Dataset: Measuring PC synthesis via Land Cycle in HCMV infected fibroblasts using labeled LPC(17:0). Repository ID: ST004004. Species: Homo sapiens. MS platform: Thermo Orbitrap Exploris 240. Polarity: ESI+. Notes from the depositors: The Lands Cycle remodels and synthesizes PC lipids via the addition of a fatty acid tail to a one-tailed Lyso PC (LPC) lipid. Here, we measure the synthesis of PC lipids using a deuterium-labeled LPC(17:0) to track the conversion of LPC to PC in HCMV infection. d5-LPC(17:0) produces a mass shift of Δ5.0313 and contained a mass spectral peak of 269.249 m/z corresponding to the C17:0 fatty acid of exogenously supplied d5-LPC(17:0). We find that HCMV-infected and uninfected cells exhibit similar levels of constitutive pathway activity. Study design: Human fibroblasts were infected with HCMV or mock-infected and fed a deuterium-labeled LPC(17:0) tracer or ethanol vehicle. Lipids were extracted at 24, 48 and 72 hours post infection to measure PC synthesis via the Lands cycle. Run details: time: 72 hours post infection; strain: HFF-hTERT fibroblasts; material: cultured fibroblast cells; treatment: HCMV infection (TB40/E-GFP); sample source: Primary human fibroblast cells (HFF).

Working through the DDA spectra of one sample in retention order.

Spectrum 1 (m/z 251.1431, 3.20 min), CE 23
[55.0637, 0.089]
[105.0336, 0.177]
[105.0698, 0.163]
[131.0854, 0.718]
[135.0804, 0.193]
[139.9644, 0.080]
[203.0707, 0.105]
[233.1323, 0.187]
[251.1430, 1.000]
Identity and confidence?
The ion is C18H19O+. (p = 1.00)

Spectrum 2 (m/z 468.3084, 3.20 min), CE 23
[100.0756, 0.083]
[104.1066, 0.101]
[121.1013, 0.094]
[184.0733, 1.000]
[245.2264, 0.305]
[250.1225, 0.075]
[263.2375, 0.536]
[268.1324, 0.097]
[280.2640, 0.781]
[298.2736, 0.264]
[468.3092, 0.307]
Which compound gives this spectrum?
The ion is C22H47NO7P+. (p = 1.00)

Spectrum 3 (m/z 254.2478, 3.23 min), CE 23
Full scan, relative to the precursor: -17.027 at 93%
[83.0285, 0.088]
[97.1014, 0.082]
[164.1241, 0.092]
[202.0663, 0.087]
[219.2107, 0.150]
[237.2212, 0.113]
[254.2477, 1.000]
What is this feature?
The ion is C16H32NO+. (p = 0.95)
